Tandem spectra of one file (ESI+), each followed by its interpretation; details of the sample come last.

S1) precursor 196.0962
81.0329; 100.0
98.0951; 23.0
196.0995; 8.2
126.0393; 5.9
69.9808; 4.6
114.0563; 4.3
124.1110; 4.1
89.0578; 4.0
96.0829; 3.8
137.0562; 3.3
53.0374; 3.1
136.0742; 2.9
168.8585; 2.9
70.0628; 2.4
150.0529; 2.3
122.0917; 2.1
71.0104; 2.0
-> Ion C10H14NO3+, likely [M+H]+ of C10H13NO3; structure open. Confidence 0.99. It comes off at 3.2 min.
Peaks: m/z 81.0329 C5H5O+; m/z 98.0951 C6H12N+ loss of C4H2O3; m/z 124.1110 C8H14N+ loss of C2O3

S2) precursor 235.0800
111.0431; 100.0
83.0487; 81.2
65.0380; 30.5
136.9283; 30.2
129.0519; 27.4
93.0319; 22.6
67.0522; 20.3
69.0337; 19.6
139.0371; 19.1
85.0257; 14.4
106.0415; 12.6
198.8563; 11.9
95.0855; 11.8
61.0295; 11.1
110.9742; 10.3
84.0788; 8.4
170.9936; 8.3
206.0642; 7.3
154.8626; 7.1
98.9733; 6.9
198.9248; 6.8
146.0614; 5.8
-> Composition C9H15O7+; not identified further. Confidence 0.95. It comes off at 3.2 min.
Peaks: m/z 61.0295 C2H5O2+; m/z 65.0380 C5H5+; m/z 69.0337 C4H5O+; m/z 83.0487 C5H7O+; m/z 95.0855 C7H11+; m/z 111.0431 C6H7O2+

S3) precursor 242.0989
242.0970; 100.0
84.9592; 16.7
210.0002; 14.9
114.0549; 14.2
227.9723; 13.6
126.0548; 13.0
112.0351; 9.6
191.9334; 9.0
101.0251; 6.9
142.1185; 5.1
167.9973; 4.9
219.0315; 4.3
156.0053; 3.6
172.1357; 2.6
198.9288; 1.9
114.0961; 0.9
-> Not annotated. It comes off at 4.8 min.

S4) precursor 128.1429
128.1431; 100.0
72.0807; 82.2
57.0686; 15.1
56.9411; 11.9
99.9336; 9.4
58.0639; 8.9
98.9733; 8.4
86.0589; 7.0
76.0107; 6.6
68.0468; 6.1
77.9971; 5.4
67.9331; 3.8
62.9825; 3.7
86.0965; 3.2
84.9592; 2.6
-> Ion C8H18N+, likely [M+H]+ of C8H17N; structure open. Confidence 0.99. It comes off at 3.2 min.
Peaks: m/z 57.0686 C4H9+ loss of C4H9N; m/z 58.0639 C3H8N+ loss of C5H10; m/z 72.0807 C4H10N+ loss of C4H8; m/z 128.1431 C8H18N+ (precursor)

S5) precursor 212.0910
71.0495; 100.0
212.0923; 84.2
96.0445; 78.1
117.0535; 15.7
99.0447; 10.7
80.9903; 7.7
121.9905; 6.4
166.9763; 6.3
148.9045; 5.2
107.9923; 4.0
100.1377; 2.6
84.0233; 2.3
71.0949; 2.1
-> Composition C10H14NO4+; not identified further. Confidence 0.99. It comes off at 2.0 min.
Peaks: m/z 71.0495 C4H7O+; m/z 96.0445 C5H6NO+; m/z 99.0447 C5H7O2+; m/z 117.0535 C5H9O3+ loss of C5H5NO; m/z 212.0923 C10H14NO4+ (precursor)

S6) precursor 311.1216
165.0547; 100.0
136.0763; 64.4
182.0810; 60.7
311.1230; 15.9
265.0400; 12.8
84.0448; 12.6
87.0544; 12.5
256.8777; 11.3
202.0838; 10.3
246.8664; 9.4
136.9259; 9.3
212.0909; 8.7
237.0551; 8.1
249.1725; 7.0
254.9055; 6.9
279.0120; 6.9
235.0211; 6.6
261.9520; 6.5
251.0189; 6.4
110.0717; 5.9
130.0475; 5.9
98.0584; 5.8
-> Formula C14H18N2O6, ion [M+H]+. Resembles Glutamyltyrosine (NC(CCC(O)=NC(Cc1ccc(O)cc1)C(=O)O)C(=O)O) but not peak for peak; possibly an isomer. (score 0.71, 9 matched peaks). It comes off at 4.7 min.
Peaks: m/z 84.0448 C4H6NO+; m/z 136.0763 C8H10NO+; m/z 165.0547 C9H9O3+; m/z 182.0810 C9H12NO3+; m/z 311.1230 C14H19N2O6+ (precursor)

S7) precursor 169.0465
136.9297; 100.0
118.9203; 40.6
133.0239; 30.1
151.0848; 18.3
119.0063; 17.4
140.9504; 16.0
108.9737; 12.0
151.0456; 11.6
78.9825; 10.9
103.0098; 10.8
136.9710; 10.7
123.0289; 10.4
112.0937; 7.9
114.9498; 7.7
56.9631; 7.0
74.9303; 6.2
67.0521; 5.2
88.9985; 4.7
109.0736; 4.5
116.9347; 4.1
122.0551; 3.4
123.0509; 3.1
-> Not annotated. It comes off at 3.5 min.

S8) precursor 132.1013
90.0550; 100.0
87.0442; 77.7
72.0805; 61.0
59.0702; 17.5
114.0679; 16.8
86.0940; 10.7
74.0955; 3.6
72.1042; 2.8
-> Ion C6H14NO2+, likely [M+H]+ of C6H13NO2; structure open. Confidence 0.99. It comes off at 1.6 min.
Peaks: m/z 72.0805 C4H10N+ loss of C2H4O2; m/z 87.0442 C4H7O2+ loss of C2H7N; m/z 90.0550 C3H8NO2+ loss of C3H6

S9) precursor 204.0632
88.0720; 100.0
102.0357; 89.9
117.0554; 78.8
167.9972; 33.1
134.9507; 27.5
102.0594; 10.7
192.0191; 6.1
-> Not annotated. It comes off at 2.8 min.

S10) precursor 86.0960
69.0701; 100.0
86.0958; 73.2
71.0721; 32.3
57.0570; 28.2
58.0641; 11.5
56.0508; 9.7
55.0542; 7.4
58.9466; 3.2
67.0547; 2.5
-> Ion C5H12N+, likely [M+H]+ of C5H11N; structure open. Confidence 0.81. It comes off at 2.8 min.
Peaks: m/z 55.0542 C4H7+ loss of CH5N; m/z 58.0641 C3H8N+ loss of C2H4; m/z 69.0701 C5H9+ loss of NH3; m/z 86.0958 C5H12N+ (precursor)

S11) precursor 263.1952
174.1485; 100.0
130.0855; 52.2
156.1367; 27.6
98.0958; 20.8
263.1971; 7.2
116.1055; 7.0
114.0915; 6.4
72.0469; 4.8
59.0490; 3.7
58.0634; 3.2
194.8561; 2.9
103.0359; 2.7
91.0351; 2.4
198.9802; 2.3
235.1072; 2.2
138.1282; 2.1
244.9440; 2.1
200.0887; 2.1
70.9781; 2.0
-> Ion C12H27N2O4+, likely [M+H]+ of C12H26N2O4; structure open. Confidence 0.96. It comes off at 4.1 min.
Peaks: m/z 98.0958 C6H12N+; m/z 114.0915 C6H12NO+; m/z 116.1055 C6H14NO+; m/z 130.0855 C6H12NO2+; m/z 156.1367 C9H18NO+; m/z 174.1485 C9H20NO2+ loss of C3H7NO2; m/z 263.1971 C12H27N2O4+ (precursor)

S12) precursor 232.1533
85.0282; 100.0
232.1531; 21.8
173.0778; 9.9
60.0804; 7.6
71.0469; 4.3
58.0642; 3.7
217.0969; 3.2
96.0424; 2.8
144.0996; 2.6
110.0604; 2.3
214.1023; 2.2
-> Lipid CAR 4:0 (C11H22NO4, [M]+), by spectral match. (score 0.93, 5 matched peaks). It comes off at 4.1 min.
Peaks: m/z 60.0804 C3H10N+; m/z 85.0282 C4H5O2+; m/z 232.1531 C11H22NO4+ (precursor)

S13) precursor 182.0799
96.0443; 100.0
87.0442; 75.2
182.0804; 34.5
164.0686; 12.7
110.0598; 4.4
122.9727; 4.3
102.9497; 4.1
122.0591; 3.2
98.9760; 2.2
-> Composition C9H12NO3+; not identified further. Confidence 1.00. It comes off at 2.4 min.
Ranked candidates for C9H11NO3 [M+H]+: 4-(4-oxo-1-pyridinyl)butanoic acid, O=C(O)CCCn1ccc(=O)cc1, p=6%; 4-(2-oxo-1-pyridinyl)butanoic acid, O=C(O)CCCn1ccccc1=O, p=4%; O=C([O-])CCC[n+]1cccc(O)c1 (in silico), p=4%; something else, p=86%
Peaks: m/z 87.0442 C4H7O2+ loss of C5H5NO; m/z 96.0443 C5H6NO+ loss of C4H6O2; m/z 110.0598 C6H8NO+ loss of C3H4O2; m/z 182.0804 C9H12NO3+ (precursor)

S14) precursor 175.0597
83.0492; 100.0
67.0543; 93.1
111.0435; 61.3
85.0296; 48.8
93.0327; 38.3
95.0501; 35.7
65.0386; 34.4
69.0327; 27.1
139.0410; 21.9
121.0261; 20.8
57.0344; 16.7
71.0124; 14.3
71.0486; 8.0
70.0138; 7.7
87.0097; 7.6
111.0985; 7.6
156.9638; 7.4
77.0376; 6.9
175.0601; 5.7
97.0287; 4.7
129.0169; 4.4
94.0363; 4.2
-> Composition C7H11O5+; not identified further. Confidence 1.00. It comes off at 1.7 min.
Peaks: m/z 57.0344 C3H5O+; m/z 65.0386 C5H5+; m/z 67.0543 C5H7+; m/z 69.0327 C4H5O+; m/z 71.0124 C3H3O2+; m/z 71.0486 C4H7O+; m/z 77.0376 C6H5+ loss of CH6O5; m/z 83.0492 C5H7O+ loss of C2H4O4; m/z 93.0327 C6H5O+ loss of CH6O4; m/z 95.0501 C6H7O+ loss of CH4O4; m/z 97.0287 C5H5O2+ loss of C2H6O3; m/z 111.0435 C6H7O2+ loss of CH2O2 + H2O; m/z 129.0169 C5H5O4+ loss of C2H6O; m/z 175.0601 C7H11O5+ (precursor)

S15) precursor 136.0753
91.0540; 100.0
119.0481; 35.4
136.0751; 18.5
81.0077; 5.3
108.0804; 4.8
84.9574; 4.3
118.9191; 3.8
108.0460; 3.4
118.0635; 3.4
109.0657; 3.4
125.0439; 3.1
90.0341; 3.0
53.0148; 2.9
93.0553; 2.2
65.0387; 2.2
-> Composition C8H10NO+; not identified further. Confidence 1.00. It comes off at 2.8 min.
Peaks: m/z 91.0540 C7H7+ loss of CH3NO; m/z 108.0804 C7H10N+ loss of CO; m/z 119.0481 C8H7O+ loss of NH3; m/z 136.0751 C8H10NO+ (precursor)

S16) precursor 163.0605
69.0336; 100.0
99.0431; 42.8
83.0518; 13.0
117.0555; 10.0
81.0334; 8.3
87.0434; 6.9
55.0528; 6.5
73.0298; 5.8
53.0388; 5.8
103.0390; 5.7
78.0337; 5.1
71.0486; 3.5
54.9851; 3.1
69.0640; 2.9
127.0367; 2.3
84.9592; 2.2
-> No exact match. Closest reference: Mannitol, OCC(O)C(O)C(O)C(O)CO ([M+H-2H2O]+ 147.0652), shifted by +15.9949 (+O). Ion formula C6H11O5+. The scaffold is a hypothesis. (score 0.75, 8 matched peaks). It comes off at 1.6 min.
Peaks: m/z 69.0336 C4H5O+ loss of C2H6O4; m/z 71.0486 C4H7O+ loss of C2H4O4; m/z 81.0334 C5H5O+ loss of CH6O4; m/z 87.0434 C4H7O2+ loss of C2H4O3; m/z 99.0431 C5H7O2+ loss of CH2O2 + H2O

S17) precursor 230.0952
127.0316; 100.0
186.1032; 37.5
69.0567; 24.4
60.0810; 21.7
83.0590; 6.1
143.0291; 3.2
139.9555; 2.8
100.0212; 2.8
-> Ergothioneine, C9H15N3O2S, [M+H]+, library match (level 2). SMILES C[N+](C)(C)C(Cc1c[nH]c(=S)[nH]1)C(=O)[O-]. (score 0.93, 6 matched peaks). It comes off at 1.4 min.
Peaks: m/z 60.0810 C3H10N+ protonated trimethylamine; m/z 83.0590 C4H7N2+; m/z 100.0212 C4H6NS+; m/z 127.0316 C5H7N2S+

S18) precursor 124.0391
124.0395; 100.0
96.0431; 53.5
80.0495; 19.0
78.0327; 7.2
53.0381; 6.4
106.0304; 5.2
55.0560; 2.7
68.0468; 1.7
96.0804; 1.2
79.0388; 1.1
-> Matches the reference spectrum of nicotinic acid. Formula C6H5NO2, ion [M+H]+, structure c1(C(=O)O)cccnc1. Could also be Isonicotinic acid (O=C(O)c1ccncc1). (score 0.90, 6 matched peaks). It comes off at 2.1 min.
Peaks: m/z 53.0381 C4H5+ loss of C2HNO2; m/z 78.0327 C5H4N+ loss of CH2O2; m/z 80.0495 C5H6N+ loss of CO2; m/z 96.0431 C5H6NO+ loss of CO; m/z 124.0395 C6H6NO2+ (precursor)

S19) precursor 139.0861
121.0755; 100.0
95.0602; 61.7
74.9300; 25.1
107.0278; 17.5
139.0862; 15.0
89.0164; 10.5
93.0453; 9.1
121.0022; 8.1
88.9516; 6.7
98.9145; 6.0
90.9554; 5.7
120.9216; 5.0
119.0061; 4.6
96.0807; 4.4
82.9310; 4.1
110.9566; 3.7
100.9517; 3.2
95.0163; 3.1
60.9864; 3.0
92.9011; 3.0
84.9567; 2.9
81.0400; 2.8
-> Ion C7H11N2O+, likely [M+H]+ of C7H10N2O; structure open. Confidence 0.98. It comes off at 5.3 min.
Peaks: m/z 93.0453 C5H5N2+ loss of C2H6O; m/z 95.0602 C5H7N2+ loss of C2H4O; m/z 96.0807 C6H10N+ loss of HNCO; m/z 121.0755 C7H9N2+ loss of H2O; m/z 139.0862 C7H11N2O+ (precursor)

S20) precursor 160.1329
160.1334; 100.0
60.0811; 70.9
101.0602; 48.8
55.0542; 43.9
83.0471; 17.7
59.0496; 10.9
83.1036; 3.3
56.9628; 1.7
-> Composition C8H18NO2+; not identified further. Confidence 1.00. It comes off at 1.6 min.
Peaks: m/z 55.0542 C4H7+; m/z 59.0496 C3H7O+; m/z 60.0811 C3H10N+; m/z 101.0602 C5H9O2+ loss of C3H9N; m/z 160.1334 C8H18NO2+ (precursor)

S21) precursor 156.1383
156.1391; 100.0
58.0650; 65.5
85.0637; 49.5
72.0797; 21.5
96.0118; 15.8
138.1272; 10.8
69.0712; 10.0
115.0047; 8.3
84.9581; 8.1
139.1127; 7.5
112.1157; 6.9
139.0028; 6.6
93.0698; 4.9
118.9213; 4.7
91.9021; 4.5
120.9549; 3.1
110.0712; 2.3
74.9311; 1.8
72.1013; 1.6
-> Ion C9H18NO+, likely [M+H]+ of C9H17NO; structure open. Confidence 0.92. It comes off at 2.6 min.
Ranked candidates for C9H17NO [M+H]+: Triacetonamine, CC1(C)CC(=O)CC(C)(C)N1, p=9%; 1,2,2,3-tetramethylpiperidin-4-one, CC1C(=O)CCN(C)C1(C)C, p=4%; C=CN(CC)CCCC(C)=O (in silico), p=3%; something else, p=84%
Peaks: m/z 58.0650 C3H8N+ loss of C6H10O; m/z 72.0797 C4H10N+ loss of C5H8O; m/z 85.0637 C5H9O+ loss of C4H9N; m/z 93.0698 C7H9+ loss of C2H9NO; m/z 138.1272 C9H16N+ loss of H2O; m/z 139.1127 C9H15O+ loss of NH3; m/z 156.1391 C9H18NO+ (precursor)

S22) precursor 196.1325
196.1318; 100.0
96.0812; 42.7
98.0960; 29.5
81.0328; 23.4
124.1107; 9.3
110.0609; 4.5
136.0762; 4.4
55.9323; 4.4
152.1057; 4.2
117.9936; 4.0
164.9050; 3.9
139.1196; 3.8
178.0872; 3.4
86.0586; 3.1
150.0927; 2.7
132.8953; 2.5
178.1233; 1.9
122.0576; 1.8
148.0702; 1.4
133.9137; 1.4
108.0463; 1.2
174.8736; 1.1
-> Composition C11H18NO2+; not identified further. Confidence 0.96. It comes off at 3.2 min.
Peaks: m/z 81.0328 C5H5O+; m/z 86.0586 C4H8NO+; m/z 96.0812 C6H10N+; m/z 98.0960 C6H12N+ loss of C5H6O2; m/z 110.0609 C6H8NO+ loss of C5H10O; m/z 124.1107 C8H14N+ loss of C3H4O2; m/z 136.0762 C8H10NO+ loss of C3H8O; m/z 152.1057 C9H14NO+ loss of C2H4O; m/z 178.1233 C11H16NO+ loss of H2O; m/z 196.1318 C11H18NO2+ (precursor)

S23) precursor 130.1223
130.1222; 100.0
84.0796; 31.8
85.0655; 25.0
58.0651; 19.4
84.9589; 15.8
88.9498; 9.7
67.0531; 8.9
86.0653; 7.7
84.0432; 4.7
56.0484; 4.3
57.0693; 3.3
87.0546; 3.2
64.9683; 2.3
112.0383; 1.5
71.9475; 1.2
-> Composition C7H16NO+; not identified further. Confidence 0.99. It comes off at 2.2 min.
Peaks: m/z 56.0484 C3H6N+ loss of C4H10O; m/z 57.0693 C4H9+ loss of C3H7NO; m/z 58.0651 C3H8N+ loss of C4H8O; m/z 67.0531 C5H7+ loss of C2H9NO; m/z 84.0796 C5H10N+ loss of C2H6O; m/z 85.0655 C5H9O+ loss of C2H7N; m/z 130.1222 C7H16NO+ (precursor)

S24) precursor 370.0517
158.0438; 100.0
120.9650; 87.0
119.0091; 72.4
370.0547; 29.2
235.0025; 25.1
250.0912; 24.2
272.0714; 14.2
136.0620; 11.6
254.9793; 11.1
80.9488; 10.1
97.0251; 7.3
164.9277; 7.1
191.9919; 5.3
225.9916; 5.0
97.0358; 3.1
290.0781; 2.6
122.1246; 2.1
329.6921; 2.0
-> Putatively adenosine 5'-monophosphate (C10H14N5O7P, [M+Na]+): Nc1ncnc2c1ncn2C1OC(COP(=O)(O)O)C(O)C1O. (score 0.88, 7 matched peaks). It comes off at 2.1 min.
Peaks: m/z 97.0251 C3H6NaO2+; m/z 250.0912 C8H13N5NaO3+; m/z 370.0547 C10H14N5NaO7P+ (precursor)

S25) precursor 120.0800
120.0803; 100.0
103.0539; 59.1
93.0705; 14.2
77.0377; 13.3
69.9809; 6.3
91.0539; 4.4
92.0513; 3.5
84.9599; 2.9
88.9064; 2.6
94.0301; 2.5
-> Composition C8H10N+; not identified further. Confidence 1.00. It comes off at 4.1 min.
Peaks: m/z 77.0377 C6H5+ loss of C2H5N; m/z 91.0539 C7H7+ loss of CH3N; m/z 93.0705 C7H9+ loss of HCN; m/z 103.0539 C8H7+ loss of NH3; m/z 120.0803 C8H10N+ (precursor)

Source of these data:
Organism: Mus musculus
MS platform: 6545 Q-TOF LC/MS
Preparation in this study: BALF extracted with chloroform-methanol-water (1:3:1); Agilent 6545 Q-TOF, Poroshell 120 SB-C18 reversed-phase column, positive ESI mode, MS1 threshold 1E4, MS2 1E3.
Extract: chloroform-methanol-water (1:3:1)
Material: bronchoalveolar lavage fluid
Health: ARDS
Latitude and longitude as deposited: 40.00 N, 83.02 W
Treatment: ARDS, engineered EVs (IL10)
Dataset: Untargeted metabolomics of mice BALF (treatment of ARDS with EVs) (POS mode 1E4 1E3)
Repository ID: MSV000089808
